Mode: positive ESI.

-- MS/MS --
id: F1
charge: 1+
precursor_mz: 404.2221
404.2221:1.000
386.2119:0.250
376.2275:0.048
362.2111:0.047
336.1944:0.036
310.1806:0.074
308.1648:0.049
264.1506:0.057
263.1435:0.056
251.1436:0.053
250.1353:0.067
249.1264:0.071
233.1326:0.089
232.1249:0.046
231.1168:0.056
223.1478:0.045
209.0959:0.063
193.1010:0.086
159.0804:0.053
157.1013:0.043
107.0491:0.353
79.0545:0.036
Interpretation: Ion formula probably C26H30NO3+. (p = 0.80). It comes off at 6.7 min.
Fragment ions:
  404.2221 precursor
  386.2119 C26H28NO2+
  376.2275 C25H30NO2+
  362.2111 C24H28NO2+
  310.1806 C20H24NO2+
  308.1648 C20H22NO2+
  264.1506 C19H20O+•
  263.1435 C19H19O+
  251.1436 C18H19O+
  250.1353 C18H18O+•
  233.1326 C18H17+
  232.1249 C18H16+•
  231.1168 C18H15+
  223.1478 C17H19+
  209.0959 C15H13O+
  193.1010 C15H13+
  159.0804 C11H11O+
  157.1013 C12H13+
  107.0491 C7H7O+
  79.0545 C6H7+

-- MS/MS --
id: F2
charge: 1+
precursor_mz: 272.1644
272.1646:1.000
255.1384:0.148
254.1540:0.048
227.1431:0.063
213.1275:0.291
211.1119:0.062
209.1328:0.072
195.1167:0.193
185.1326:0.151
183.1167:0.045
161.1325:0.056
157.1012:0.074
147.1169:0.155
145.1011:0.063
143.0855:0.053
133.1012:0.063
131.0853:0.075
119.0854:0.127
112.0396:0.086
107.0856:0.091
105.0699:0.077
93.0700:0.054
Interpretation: Composition C17H22NO2+; not identified further. (p = 0.98). It comes off at 6.7 min.
Fragment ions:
  272.1646 precursor
  255.1384 C17H19O2+
  254.1540 C17H20NO+
  227.1431 C16H19O+
  213.1275 C15H17O+
  211.1119 C15H15O+
  209.1328 C16H17+
  195.1167 C15H15+
  185.1326 C14H17+
  183.1167 C14H15+
  161.1325 C12H17+
  157.1012 C12H13+
  147.1169 C11H15+
  145.1011 C11H13+
  143.0855 C11H11+
  133.1012 C10H13+
  131.0853 C10H11+
  119.0854 C9H11+
  112.0396 C5H6NO2+
  107.0856 C8H11+
  105.0699 C8H9+
  93.0700 C7H9+

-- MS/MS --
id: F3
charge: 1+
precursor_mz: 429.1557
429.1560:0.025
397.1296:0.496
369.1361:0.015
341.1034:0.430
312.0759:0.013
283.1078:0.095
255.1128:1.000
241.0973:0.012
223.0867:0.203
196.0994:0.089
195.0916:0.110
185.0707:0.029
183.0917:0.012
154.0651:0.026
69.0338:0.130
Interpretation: Ion C24H21N4O4+, likely [M+H]+ of C24H20N4O4; structure open. Likely class: Carboxylic acids and derivatives. (p = 0.92). It comes off at 6.7 min.
Fragment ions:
  429.1560 precursor
  397.1296 C23H17N4O3+
  341.1034 C20H13N4O2+
  283.1078 C16H15N2O3+
  255.1128 C15H15N2O2+
  223.0867 C14H11N2O+
  195.0916 C13H11N2+
  69.0338 C4H5O+

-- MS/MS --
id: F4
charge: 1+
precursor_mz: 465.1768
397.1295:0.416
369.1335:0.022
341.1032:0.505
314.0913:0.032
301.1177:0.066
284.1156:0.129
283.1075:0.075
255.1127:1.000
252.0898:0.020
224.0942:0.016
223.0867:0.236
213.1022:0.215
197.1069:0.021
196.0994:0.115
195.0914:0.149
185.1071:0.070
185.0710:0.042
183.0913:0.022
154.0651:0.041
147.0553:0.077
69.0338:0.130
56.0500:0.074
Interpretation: Neutral formula C24H24N4O6 ([M+H]+); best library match methyl 3-(3,4-dihydroxy-2,2-dimethyl-1-oxo-3aH-imidazo[1,2-a]indol-4-yl)-2-(4-oxoquinazolin-3-yl)propanoate, SMILES COC(=O)C(CC1(O)c2ccccc2N2C(=O)C(C)(C)N(O)C21)n1cnc2ccccc2c1=O. Class: Organic acids and derivatives / Carboxylic acids and derivatives. It comes off at 6.7 min.
Fragment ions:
  397.1295 C23H17N4O3+
  341.1032 C19H17O6+
  301.1177 C16H17N2O4+
  284.1156 C16H16N2O3+•
  283.1075 C16H15N2O3+
  255.1127 C15H15N2O2+
  223.0867 C14H11N2O+
  213.1022 C13H13N2O+
  197.1069 C13H13N2+
  196.0994 C13H12N2+•
  195.0914 C13H11N2+
  185.1071 C12H13N2+
  185.0710 C11H9N2O+
  183.0913 C12H11N2+
  154.0651 C11H8N+
  147.0553 C8H7N2O+ (piece *n1cnc2ccccc2c1=O)
  69.0338 C4H5O+
  56.0500 C3H6N+

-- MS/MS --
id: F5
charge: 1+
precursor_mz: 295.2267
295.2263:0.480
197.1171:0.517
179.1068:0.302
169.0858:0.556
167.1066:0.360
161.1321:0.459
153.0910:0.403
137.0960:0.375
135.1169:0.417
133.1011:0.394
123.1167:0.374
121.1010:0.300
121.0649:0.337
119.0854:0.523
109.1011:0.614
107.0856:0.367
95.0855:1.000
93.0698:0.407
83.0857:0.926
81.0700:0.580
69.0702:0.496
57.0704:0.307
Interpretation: Composition C18H31O3+; not identified further. (p = 1.00). It comes off at 6.8 min.
Fragment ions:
  295.2263 precursor
  197.1171 C11H17O3+
  179.1068 C11H15O2+
  169.0858 C9H13O3+
  167.1066 C10H15O2+
  161.1321 C12H17+
  153.0910 C9H13O2+
  137.0960 C9H13O+
  135.1169 C10H15+
  133.1011 C10H13+
  123.1167 C9H15+
  121.1010 C9H13+
  121.0649 C8H9O+
  119.0854 C9H11+
  109.1011 C8H13+
  107.0856 C8H11+
  95.0855 C7H11+
  93.0698 C7H9+
  83.0857 C6H11+
  81.0700 C6H9+
  69.0702 C5H9+
  57.0704 C4H9+

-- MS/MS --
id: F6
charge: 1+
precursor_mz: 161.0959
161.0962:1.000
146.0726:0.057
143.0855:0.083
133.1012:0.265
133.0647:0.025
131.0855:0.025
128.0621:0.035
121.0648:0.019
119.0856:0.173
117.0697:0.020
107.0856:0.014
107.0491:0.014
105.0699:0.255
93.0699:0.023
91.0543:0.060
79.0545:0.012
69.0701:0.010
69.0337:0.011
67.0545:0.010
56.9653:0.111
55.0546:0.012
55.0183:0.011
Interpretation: Composition C11H13O+; not identified further. (p = 1.00). It comes off at 6.8 min.
Fragment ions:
  161.0962 precursor
  146.0726 C10H10O+•
  143.0855 C11H11+
  133.1012 C10H13+
  133.0647 C9H9O+
  131.0855 C10H11+
  128.0621 C10H8+•
  121.0648 C8H9O+
  119.0856 C9H11+
  117.0697 C9H9+
  107.0856 C8H11+
  107.0491 C7H7O+
  105.0699 C8H9+
  93.0699 C7H9+
  91.0543 C7H7+
  79.0545 C6H7+
  69.0337 C4H5O+
  55.0546 C4H7+
  55.0183 C3H3O+

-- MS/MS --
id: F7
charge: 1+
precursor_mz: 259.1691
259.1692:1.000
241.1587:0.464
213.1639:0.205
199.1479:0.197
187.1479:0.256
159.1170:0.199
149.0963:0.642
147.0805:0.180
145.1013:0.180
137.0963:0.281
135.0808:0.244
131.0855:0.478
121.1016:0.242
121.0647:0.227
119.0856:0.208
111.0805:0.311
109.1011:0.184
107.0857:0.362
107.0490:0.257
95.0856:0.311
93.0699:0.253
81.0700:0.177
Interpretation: Composition C17H23O2+; not identified further. (p = 0.99). It comes off at 6.8 min.
Fragment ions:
  259.1692 precursor
  241.1587 C17H21O+
  213.1639 C16H21+
  199.1479 C15H19+
  187.1479 C14H19+
  159.1170 C12H15+
  149.0963 C10H13O+
  147.0805 C10H11O+
  145.1013 C11H13+
  137.0963 C9H13O+
  135.0808 C9H11O+
  131.0855 C10H11+
  121.1016 C9H13+
  121.0647 C8H9O+
  119.0856 C9H11+
  111.0805 C7H11O+
  109.1011 C8H13+
  107.0857 C8H11+
  107.0490 C7H7O+
  95.0856 C7H11+
  93.0699 C7H9+
  81.0700 C6H9+

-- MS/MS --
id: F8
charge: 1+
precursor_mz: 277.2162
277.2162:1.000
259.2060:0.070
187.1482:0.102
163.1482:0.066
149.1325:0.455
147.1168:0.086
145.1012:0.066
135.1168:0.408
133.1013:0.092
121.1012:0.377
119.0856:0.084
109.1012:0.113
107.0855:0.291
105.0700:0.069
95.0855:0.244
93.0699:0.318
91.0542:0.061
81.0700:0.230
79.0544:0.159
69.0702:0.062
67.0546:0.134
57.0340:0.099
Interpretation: Composition C18H29O2+; not identified further. (p = 1.00). It comes off at 6.9 min.
Fragment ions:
  277.2162 precursor
  259.2060 C18H27O+
  187.1482 C14H19+
  163.1482 C12H19+
  149.1325 C11H17+
  147.1168 C11H15+
  145.1012 C11H13+
  135.1168 C10H15+
  133.1013 C10H13+
  121.1012 C9H13+
  119.0856 C9H11+
  109.1012 C8H13+
  107.0855 C8H11+
  105.0700 C8H9+
  95.0855 C7H11+
  93.0699 C7H9+
  91.0542 C7H7+
  81.0700 C6H9+
  79.0544 C6H7+
  69.0702 C5H9+
  67.0546 C5H7+
  57.0340 C3H5O+

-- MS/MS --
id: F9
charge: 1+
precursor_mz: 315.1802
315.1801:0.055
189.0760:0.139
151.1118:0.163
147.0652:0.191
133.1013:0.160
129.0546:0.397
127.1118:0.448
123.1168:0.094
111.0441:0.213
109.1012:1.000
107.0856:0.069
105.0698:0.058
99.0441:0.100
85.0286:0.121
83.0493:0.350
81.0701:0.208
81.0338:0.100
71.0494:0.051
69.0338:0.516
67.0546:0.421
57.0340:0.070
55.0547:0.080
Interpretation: Composition C16H27O6+; not identified further. (p = 0.96). It comes off at 6.9 min.
Fragment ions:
  315.1801 precursor
  189.0760 C8H13O5+
  151.1118 C10H15O+
  147.0652 C6H11O4+
  133.1013 C10H13+
  129.0546 C6H9O3+
  127.1118 C8H15O+
  123.1168 C9H15+
  111.0441 C6H7O2+
  109.1012 C8H13+
  107.0856 C8H11+
  105.0698 C8H9+
  99.0441 C5H7O2+
  85.0286 C4H5O2+
  83.0493 C5H7O+
  81.0701 C6H9+
  81.0338 C5H5O+
  71.0494 C4H7O+
  69.0338 C4H5O+
  67.0546 C5H7+
  57.0340 C3H5O+
  55.0547 C4H7+

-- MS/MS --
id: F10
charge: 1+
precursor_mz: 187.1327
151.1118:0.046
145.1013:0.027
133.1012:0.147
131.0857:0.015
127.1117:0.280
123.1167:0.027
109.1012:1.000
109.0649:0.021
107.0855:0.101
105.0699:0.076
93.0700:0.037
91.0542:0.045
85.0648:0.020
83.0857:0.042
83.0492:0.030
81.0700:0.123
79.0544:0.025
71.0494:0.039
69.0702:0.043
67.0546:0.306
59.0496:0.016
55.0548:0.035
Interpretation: Ion C10H19O3+, likely [M+H]+ of C10H18O3; structure open. (p = 0.83). It comes off at 6.9 min.
Chance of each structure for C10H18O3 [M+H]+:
  12% 2-(2,6,6-trimethyloxan-2-yl)acetic acid, CC1(C)CCCC(C)(CC(=O)O)O1
  88% none of these
Fragment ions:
  151.1118 C10H15O+
  133.1012 C10H13+
  127.1117 C8H15O+
  109.1012 C8H13+
  107.0855 C8H11+
  105.0699 C8H9+
  91.0542 C7H7+
  83.0857 C6H11+
  81.0700 C6H9+
  69.0702 C5H9+
  67.0546 C5H7+

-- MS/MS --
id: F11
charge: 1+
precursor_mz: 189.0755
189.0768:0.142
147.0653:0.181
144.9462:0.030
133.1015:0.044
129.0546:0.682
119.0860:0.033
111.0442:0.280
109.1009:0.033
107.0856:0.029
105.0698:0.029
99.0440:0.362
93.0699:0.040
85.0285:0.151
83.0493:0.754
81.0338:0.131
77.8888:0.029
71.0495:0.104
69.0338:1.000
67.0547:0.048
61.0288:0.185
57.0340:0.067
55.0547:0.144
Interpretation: Composition C8H13O5+; not identified further. (p = 1.00). It comes off at 6.9 min.
Chance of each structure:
  8% Isosorbide-2-acetate, CC(=O)OC1COC2C(O)COC12 as [M+H]+
  7% CC(=O)OC1COC(CO)C(O)C1O as [M+H-H2O]+
  85% none of these
Fragment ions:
  189.0768 precursor
  147.0653 C6H11O4+
  129.0546 C6H9O3+
  111.0442 C6H7O2+
  99.0440 C5H7O2+
  93.0699 C7H9+
  85.0285 C4H5O2+
  83.0493 C5H7O+
  81.0338 C5H5O+
  71.0495 C4H7O+
  69.0338 C4H5O+
  67.0547 C5H7+
  61.0288 C2H5O2+
  57.0340 C3H5O+
  55.0547 C4H7+

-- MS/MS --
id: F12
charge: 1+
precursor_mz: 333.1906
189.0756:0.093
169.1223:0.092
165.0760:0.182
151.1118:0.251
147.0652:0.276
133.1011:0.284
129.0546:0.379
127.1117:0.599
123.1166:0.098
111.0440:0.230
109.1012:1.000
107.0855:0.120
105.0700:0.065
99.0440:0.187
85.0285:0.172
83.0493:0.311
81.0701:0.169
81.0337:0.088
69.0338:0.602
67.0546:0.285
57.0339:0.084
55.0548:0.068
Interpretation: Ion formula probably C16H29O7+. This ion alone may not settle the call. (p = 0.76). It comes off at 7.0 min.
Fragment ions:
  189.0756 C8H13O5+
  169.1223 C10H17O2+
  165.0760 C6H13O5+
  151.1118 C10H15O+
  147.0652 C6H11O4+
  133.1011 C10H13+
  129.0546 C6H9O3+
  127.1117 C8H15O+
  123.1166 C9H15+
  111.0440 C6H7O2+
  109.1012 C8H13+
  107.0855 C8H11+
  105.0700 C8H9+
  99.0440 C5H7O2+
  85.0285 C4H5O2+
  83.0493 C5H7O+
  81.0701 C6H9+
  81.0337 C5H5O+
  69.0338 C4H5O+
  67.0546 C5H7+
  57.0339 C3H5O+
  55.0548 C4H7+

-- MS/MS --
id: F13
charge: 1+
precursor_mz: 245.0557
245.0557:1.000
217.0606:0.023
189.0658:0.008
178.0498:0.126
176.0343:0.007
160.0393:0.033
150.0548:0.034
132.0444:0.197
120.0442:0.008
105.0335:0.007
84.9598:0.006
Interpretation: Ion C12H9N2O4+, likely [M+H]+ of C12H8N2O4; structure open. (p = 0.87). It comes off at 7.0 min.
Chance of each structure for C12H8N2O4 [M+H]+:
  28% 6-hydroxy-2-methylpyrazino[1,2-a]indole-1,3,4-trione, CN1C(=O)C(=O)n2c(cc3cccc(O)c32)C1=O
  16% 2,6-dimethylpyrrolo[3,4-f]isoindole-1,3,5,7-tetrone, Cn1c(=O)c2cc3c(=O)n(C)c(=O)c3cc2c1=O
  56% none of these
Fragment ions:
  245.0557 precursor
  217.0606 C11H9N2O3+
  189.0658 C10H9N2O2+
  178.0498 C9H8NO3+
  160.0393 C9H6NO2+
  132.0444 C8H6NO+
  120.0442 C7H6NO+

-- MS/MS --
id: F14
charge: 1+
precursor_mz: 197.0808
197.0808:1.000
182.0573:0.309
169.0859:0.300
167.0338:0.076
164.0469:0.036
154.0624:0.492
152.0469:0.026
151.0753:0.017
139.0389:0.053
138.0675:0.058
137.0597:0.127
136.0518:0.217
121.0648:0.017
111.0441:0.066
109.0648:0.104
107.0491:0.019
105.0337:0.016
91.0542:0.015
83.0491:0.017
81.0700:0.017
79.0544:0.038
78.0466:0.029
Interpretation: Ion C10H13O4+, likely [M+H]+ of C10H12O4; structure open. (p = 0.98). It comes off at 7.0 min.
Fragment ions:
  197.0808 precursor
  182.0573 C9H10O4+•
  169.0859 C9H13O3+
  167.0338 C8H7O4+
  154.0624 C8H10O3+•
  139.0389 C7H7O3+
  138.0675 C8H10O2+•
  137.0597 C8H9O2+
  136.0518 C8H8O2+•
  111.0441 C6H7O2+
  109.0648 C7H9O+
  79.0544 C6H7+

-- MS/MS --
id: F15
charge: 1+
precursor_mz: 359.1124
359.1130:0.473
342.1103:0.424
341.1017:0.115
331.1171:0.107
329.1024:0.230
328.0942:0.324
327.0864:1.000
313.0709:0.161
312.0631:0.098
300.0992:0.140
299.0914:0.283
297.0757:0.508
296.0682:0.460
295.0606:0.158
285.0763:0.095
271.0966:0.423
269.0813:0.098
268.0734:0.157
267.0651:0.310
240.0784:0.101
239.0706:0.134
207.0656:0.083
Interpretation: Composition C19H19O7+; not identified further. (p = 1.00). It comes off at 7.0 min.
Fragment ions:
  359.1130 precursor
  342.1103 C19H18O6+•
  341.1017 C19H17O6+
  331.1171 C18H19O6+
  329.1024 C18H17O6+
  328.0942 C18H16O6+•
  327.0864 C18H15O6+
  313.0709 C17H13O6+
  300.0992 C17H16O5+•
  299.0914 C17H15O5+
  297.0757 C17H13O5+
  296.0682 C17H12O5+•
  295.0606 C17H11O5+
  285.0763 C16H13O5+
  271.0966 C16H15O4+
  269.0813 C16H13O4+
  268.0734 C16H12O4+•
  267.0651 C16H11O4+
  240.0784 C15H12O3+•
  239.0706 C15H11O3+
  207.0656 C11H11O4+

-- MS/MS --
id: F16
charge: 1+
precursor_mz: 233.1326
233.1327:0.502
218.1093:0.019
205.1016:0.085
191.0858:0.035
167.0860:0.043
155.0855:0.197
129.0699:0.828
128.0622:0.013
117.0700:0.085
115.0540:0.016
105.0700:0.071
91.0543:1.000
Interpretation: Composition C18H17+; not identified further. (p = 1.00). It comes off at 7.1 min.
Fragment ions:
  233.1327 precursor
  205.1016 C16H13+
  167.0860 C13H11+
  155.0855 C12H11+
  129.0699 C10H9+
  117.0700 C9H9+
  105.0700 C8H9+
  91.0543 C7H7+

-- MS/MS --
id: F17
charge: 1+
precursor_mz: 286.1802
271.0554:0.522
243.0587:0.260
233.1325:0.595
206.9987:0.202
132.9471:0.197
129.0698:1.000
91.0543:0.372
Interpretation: Composition C18H24NO2+; not identified further. (p = 1.00). It comes off at 7.1 min.
Chance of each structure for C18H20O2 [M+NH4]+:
  18% 3,6-diphenylcyclohexane-1,2-diol, OC1C(c2ccccc2)CCC(c2ccccc2)C1O
  82% none of these
Fragment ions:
  233.1325 C18H17+
  129.0698 C10H9+
  91.0543 C7H7+

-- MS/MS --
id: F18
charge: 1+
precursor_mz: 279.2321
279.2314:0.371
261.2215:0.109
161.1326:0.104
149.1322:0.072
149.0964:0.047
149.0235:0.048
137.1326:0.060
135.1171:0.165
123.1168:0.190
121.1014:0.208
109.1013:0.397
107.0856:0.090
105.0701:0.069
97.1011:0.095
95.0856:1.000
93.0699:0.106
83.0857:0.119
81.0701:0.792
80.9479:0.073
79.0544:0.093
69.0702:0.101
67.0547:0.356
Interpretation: Composition C18H31O2+; not identified further. Likely class: Fatty Acyls. (p = 1.00). It comes off at 7.2 min.
Fragment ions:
  279.2314 precursor
  261.2215 C18H29O+
  161.1326 C12H17+
  149.1322 C11H17+
  149.0964 C10H13O+
  137.1326 C10H17+
  135.1171 C10H15+
  123.1168 C9H15+
  121.1014 C9H13+
  109.1013 C8H13+
  107.0856 C8H11+
  105.0701 C8H9+
  97.1011 C7H13+
  95.0856 C7H11+
  93.0699 C7H9+
  83.0857 C6H11+
  81.0701 C6H9+
  79.0544 C6H7+
  69.0702 C5H9+
  67.0547 C5H7+

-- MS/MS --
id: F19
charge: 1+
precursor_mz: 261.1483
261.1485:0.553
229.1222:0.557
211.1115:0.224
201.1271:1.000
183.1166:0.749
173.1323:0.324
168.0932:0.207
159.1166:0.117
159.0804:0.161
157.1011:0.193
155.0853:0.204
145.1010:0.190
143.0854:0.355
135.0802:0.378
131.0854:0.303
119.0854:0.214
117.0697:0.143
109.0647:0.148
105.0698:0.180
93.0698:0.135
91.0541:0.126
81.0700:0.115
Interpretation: Composition C16H21O3+; not identified further. Likely class: Prenol lipids. (p = 1.00). It comes off at 7.2 min.
Fragment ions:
  261.1485 precursor
  229.1222 C15H17O2+
  211.1115 C15H15O+
  201.1271 C14H17O+
  183.1166 C14H15+
  173.1323 C13H17+
  168.0932 C13H12+•
  159.1166 C12H15+
  159.0804 C11H11O+
  157.1011 C12H13+
  155.0853 C12H11+
  145.1010 C11H13+
  143.0854 C11H11+
  135.0802 C9H11O+
  131.0854 C10H11+
  119.0854 C9H11+
  117.0697 C9H9+
  109.0647 C7H9O+
  105.0698 C8H9+
  93.0698 C7H9+
  91.0541 C7H7+
  81.0700 C6H9+

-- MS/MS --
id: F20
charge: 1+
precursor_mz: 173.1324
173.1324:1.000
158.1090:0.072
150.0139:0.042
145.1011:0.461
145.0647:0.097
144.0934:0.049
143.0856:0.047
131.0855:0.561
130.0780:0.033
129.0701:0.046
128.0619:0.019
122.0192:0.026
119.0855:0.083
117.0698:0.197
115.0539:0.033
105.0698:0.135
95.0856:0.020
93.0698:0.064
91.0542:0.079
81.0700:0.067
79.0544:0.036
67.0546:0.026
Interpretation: Composition C13H17+; not identified further. (p = 0.99) Co-elutes with F19, which gives this ion as a fragment: possibly formed in the source. It comes off at 7.3 min.
Fragment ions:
  173.1324 precursor
  158.1090 C12H14+•
  145.1011 C11H13+
  143.0856 C11H11+
  131.0855 C10H11+
  129.0701 C10H9+
  119.0855 C9H11+
  117.0698 C9H9+
  115.0539 C9H7+
  105.0698 C8H9+
  93.0698 C7H9+
  91.0542 C7H7+
  81.0700 C6H9+
  79.0544 C6H7+
  67.0546 C5H7+

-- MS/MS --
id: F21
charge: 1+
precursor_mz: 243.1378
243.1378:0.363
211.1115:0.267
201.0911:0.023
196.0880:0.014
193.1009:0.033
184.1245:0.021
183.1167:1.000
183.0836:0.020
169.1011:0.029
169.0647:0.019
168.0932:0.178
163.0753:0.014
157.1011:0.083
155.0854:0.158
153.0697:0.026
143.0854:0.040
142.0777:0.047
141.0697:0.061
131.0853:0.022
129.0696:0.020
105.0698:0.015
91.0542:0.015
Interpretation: Composition C16H19O2+; not identified further. (p = 1.00). It comes off at 7.3 min.
Fragment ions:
  243.1378 precursor
  211.1115 C15H15O+
  183.1167 C14H15+
  168.0932 C13H12+•
  157.1011 C12H13+
  155.0854 C12H11+
  141.0697 C11H9+

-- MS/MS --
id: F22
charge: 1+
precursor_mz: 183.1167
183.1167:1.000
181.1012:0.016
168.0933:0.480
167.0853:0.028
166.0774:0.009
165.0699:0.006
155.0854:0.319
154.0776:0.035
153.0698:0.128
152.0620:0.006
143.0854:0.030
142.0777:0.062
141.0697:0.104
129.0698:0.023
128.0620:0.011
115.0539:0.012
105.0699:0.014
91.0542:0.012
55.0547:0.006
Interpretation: Composition C14H15+; not identified further. (p = 1.00) Co-elutes with F19, which gives this ion as a fragment: possibly formed in the source. It comes off at 7.3 min.
Fragment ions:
  183.1167 precursor
  168.0933 C13H12+•
  167.0853 C13H11+
  155.0854 C12H11+
  153.0698 C12H9+
  143.0854 C11H11+
  142.0777 C11H10+•
  141.0697 C11H9+
  129.0698 C10H9+

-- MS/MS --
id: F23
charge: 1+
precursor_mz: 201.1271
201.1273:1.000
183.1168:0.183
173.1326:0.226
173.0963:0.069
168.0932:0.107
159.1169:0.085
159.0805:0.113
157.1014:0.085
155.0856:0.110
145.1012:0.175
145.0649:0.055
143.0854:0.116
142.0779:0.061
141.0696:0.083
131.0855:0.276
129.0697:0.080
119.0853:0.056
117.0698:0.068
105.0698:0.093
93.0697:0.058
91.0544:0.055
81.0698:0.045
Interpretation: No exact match. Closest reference: 8a-methyl-3,5-dimethylidene-dodecahydronaphtho[2,3-b]furan-2-one, C=C1C(=O)OC2CC3(C)CCCC(=C)C3CC12 ([M+H-H2O]+ 215.1430), shifted by -14.0157 (-CH2). (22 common, 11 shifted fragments) That gives C14H17O+. Treat the relationship as a lead only. May be an in-source fragment of F19. It comes off at 7.3 min.
Fragment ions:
  201.1273 precursor
  183.1168 C14H15+
  173.1326 C13H17+
  173.0963 C12H13O+
  168.0932 C13H12+•
  159.1169 C12H15+
  159.0805 C11H11O+
  157.1014 C12H13+
  155.0856 C12H11+
  145.1012 C11H13+
  145.0649 C10H9O+
  143.0854 C11H11+
  142.0779 C11H10+•
  141.0696 C11H9+
  131.0855 C10H11+
  129.0697 C10H9+
  119.0853 C9H11+
  117.0698 C9H9+
  105.0698 C8H9+
  93.0697 C7H9+
  91.0544 C7H7+
  81.0698 C6H9+

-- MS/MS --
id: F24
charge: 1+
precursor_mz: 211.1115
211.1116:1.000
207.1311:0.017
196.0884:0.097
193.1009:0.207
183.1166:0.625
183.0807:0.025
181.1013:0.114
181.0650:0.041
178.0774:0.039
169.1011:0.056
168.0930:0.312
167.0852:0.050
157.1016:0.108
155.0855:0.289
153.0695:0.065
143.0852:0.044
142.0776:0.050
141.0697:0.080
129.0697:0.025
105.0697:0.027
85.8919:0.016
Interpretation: Composition C15H15O+; not identified further. (p = 0.99) May be an in-source fragment of F21. It comes off at 7.3 min.
Fragment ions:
  211.1116 precursor
  196.0884 C14H12O+•
  193.1009 C15H13+
  183.1166 C14H15+
  181.1013 C14H13+
  181.0650 C13H9O+
  169.1011 C13H13+
  168.0930 C13H12+•
  167.0852 C13H11+
  157.1016 C12H13+
  155.0855 C12H11+
  153.0695 C12H9+
  143.0852 C11H11+
  141.0697 C11H9+
  105.0697 C8H9+

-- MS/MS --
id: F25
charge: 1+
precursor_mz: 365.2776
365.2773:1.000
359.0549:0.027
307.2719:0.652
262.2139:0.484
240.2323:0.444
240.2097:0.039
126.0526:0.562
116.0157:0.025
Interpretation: [M+Na]+ of C19H38N2O3: Lauramidopropyl betaine, CCCCCCCCCCCC(=O)NCCC[N+](C)(C)CC(=O)[O-], or an isomer much like it. (p = 0.94). It comes off at 7.5 min.
Chance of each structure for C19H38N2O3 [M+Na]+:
  94% Lauramidopropyl betaine, CCCCCCCCCCCC(=O)NCCC[N+](C)(C)CC(=O)[O-]
  6% none of these
Fragment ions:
  365.2773 precursor
  307.2719 C17H36N2NaO+
  262.2139 C15H29NNaO+
  240.2323 C15H30NO+
  126.0526 C4H9NNaO2+

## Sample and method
Mass spectrometer: Q Exactive
Preparation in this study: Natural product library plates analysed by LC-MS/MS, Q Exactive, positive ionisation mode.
Study design: A library of natural product samples arranged in multi-well plates was profiled by LC-MS/MS in positive mode on a Q Exactive for GNPS spectral library building. No treatment comparison is designed.
Material: natural product library plate
Method: Q Exactive, positive mode
Data set: NIH NPAC ACONN Natural Products - Q-Exactive - Positive
